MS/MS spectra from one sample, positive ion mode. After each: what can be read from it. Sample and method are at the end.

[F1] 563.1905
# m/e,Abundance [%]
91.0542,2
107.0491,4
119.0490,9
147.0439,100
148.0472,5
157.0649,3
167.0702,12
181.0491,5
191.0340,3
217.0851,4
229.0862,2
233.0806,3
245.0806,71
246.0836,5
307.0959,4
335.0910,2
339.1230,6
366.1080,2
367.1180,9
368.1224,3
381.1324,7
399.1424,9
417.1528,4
Ion formula C31H31O10+; adduct and structure open. Confidence 0.95. Observed at 306 s.
Structure candidates for C31H30O10 [M+H]+, most likely first: COC(=O)C=Cc1cc(OC)c2c(c1)C(COC(=O)C=Cc1ccc(O)cc1)C(c1cc(OC)c(O)c(OC)c1)O2 (in silico) 0.08; COc1cc(C=C(C=O)C(=Cc2cc(OC)c(O)c(OC)c2)COC(=O)C=Cc2ccc(O)cc2)cc(OC)c1O (in silico) 0.06; not listed 0.86
Assigned peaks: 417.1528: C22H25O8+; 399.1424: C22H23O7+; 381.1324: C22H21O6+; 367.1180: C21H19O6+; 339.1230: C20H19O5+; 245.0806: C14H13O4+; 181.0491: C9H9O4+; 167.0702: C9H11O3+; 147.0439: C9H7O2+; 119.0490: C8H7O+; 107.0491: C7H7O+

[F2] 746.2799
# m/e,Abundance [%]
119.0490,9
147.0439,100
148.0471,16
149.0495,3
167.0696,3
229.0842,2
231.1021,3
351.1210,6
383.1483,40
Likely formula C40H40O13 ([M+NH4]+, ion C40H44NO13+). Confidence 0.97. Observed at 306 s.
Structure candidates for C40H40O13 [M+NH4]+, most likely first: COc1cc(C2OC(c3cc(OC)c(O)c(OC)c3)C(COC(=O)C=Cc3ccc(O)cc3)C2COC(=O)C=Cc2ccc(O)cc2)cc(OC)c1O 0.30; COc1cc(C2OC(c3cc(OC)c(O)c(OC)c3)C(COC(=O)C=Cc3ccc(O)cc3)C2COC(=O)C=Cc2ccc(O)cc2)cc(CO)c1O 0.07; not listed 0.63
Assigned peaks: 383.1483: C22H23O6+; 147.0439: C9H7O2+; 119.0490: C8H7O+

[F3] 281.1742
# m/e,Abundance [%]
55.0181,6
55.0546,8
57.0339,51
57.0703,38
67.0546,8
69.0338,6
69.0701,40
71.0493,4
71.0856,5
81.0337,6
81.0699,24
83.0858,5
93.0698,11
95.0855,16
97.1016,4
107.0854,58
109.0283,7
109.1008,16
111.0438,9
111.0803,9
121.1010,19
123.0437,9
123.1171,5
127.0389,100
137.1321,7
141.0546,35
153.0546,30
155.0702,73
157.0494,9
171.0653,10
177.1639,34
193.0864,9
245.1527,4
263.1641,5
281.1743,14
Ion formula C16H25O4+; adduct and structure open. Confidence 0.98. Observed at 300 s.
Assigned peaks: 281.1743: C16H25O4+ precursor; 263.1641: C16H23O3+; 245.1527: C16H21O2+; 193.0864: C11H13O3+; 177.1639: C13H21+; 171.0653: C8H11O4+; 157.0494: C7H9O4+; 155.0702: C8H11O3+; 153.0546: C8H9O3+; 141.0546: C7H9O3+; 137.1321: C10H17+; 127.0389: C6H7O3+; 123.1171: C9H15+; 123.0437: C7H7O2+; 121.1010: C9H13+; 111.0803: C7H11O+; 111.0438: C6H7O2+; 109.1008: C8H13+; 109.0283: C6H5O2+; 107.0854: C8H11+; 95.0855: C7H11+; 93.0698: C7H9+; 83.0858: C6H11+; 81.0699: C6H9+; 81.0337: C5H5O+; 71.0856: C5H11+; 69.0701: C5H9+; 69.0338: C4H5O+; 67.0546: C5H7+; 57.0703: C4H9+; 57.0339: C3H5O+; 55.0546: C4H7+; 55.0181: C3H3O+

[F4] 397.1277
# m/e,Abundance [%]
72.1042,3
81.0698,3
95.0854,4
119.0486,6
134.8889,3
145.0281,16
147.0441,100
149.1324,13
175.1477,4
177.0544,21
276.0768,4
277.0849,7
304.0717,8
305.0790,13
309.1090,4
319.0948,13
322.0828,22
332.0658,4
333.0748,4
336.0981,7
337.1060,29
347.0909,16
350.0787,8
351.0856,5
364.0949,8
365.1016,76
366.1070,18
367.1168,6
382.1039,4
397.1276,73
Ion formula C22H21O7+; adduct and structure open. Confidence 0.95. Observed at 306 s.
Assigned peaks: 397.1276: C22H21O7+ precursor; 367.1168: C21H19O6+; 365.1016: C21H17O6+; 351.0856: C20H15O6+; 347.0909: C21H15O5+; 337.1060: C20H17O5+; 333.0748: C20H13O5+; 322.0828: C19H14O5+•; 277.0849: C18H13O3+; 177.0544: C10H9O3+; 147.0441: C9H7O2+; 145.0281: C9H5O2+; 119.0486: C8H7O+

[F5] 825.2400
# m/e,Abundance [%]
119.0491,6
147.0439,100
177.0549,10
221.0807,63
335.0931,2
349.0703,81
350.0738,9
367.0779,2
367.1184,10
Not annotated. Observed at 300 s.

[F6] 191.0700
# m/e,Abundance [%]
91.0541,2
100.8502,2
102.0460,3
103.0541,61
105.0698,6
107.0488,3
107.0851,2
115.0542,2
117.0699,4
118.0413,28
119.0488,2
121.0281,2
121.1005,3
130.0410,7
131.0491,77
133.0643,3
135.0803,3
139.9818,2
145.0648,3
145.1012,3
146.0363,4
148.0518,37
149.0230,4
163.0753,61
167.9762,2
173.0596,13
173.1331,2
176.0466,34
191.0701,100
Ion formula C11H11O3+; adduct and structure open. Confidence 1.00. Observed at 307 s.
Assigned peaks: 191.0701: C11H11O3+ precursor; 176.0466: C10H8O3+•; 173.0596: C11H9O2+; 163.0753: C10H11O2+; 149.0230: C8H5O3+; 148.0518: C9H8O2+•; 135.0803: C9H11O+; 131.0491: C9H7O+; 118.0413: C8H6O+•; 117.0699: C9H9+; 107.0488: C7H7O+; 105.0698: C8H9+; 103.0541: C8H7+

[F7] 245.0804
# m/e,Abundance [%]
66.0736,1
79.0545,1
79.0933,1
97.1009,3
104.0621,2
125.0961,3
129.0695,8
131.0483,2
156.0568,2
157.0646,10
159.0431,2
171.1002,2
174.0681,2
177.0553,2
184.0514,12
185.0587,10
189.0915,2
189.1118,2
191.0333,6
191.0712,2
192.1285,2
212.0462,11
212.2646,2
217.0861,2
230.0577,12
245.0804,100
Ion formula C14H13O4+; adduct and structure open. Confidence 1.00. Observed at 307 s.
Assigned peaks: 245.0804: C14H13O4+ precursor; 230.0577: C13H10O4+•; 217.0861: C13H13O3+; 212.0462: C13H8O3+•; 191.0333: C10H7O4+; 189.0915: C12H13O2+; 185.0587: C12H9O2+; 184.0514: C12H8O2+•; 177.0553: C10H9O3+; 174.0681: C11H10O2+•; 159.0431: C10H7O2+; 157.0646: C11H9O+; 156.0568: C11H8O+•; 131.0483: C9H7O+; 129.0695: C10H9+; 104.0621: C8H8+•; 79.0545: C6H7+

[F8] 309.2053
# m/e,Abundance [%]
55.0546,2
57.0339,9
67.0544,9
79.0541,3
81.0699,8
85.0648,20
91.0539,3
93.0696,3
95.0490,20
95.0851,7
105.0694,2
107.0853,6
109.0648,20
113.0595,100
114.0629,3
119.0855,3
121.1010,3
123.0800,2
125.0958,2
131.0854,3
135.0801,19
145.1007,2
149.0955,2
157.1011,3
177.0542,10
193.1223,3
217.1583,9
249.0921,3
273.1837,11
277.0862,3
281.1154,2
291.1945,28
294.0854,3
Ion formula C18H29O4+; adduct and structure open. Confidence 0.97. Observed at 306 s.
Assigned peaks: 291.1945: C18H27O3+; 273.1837: C18H25O2+; 217.1583: C15H21O+; 135.0801: C9H11O+; 113.0595: C6H9O2+; 109.0648: C7H9O+; 107.0853: C8H11+; 95.0851: C7H11+; 95.0490: C6H7O+; 85.0648: C5H9O+; 81.0699: C6H9+; 67.0544: C5H7+; 57.0339: C3H5O+

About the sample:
Source given for the study: C57BL/6N
MS platform: Q Exactive
This injection: material: rodent bedding; time: necropsy; extract: methanol-water (1:1); method: C18 reverse phase, positive mode, Q Exactive; latitude and longitude as deposited: 42.06 N, 87.67 W
Data set: ONR Primary - Stool
MassIVE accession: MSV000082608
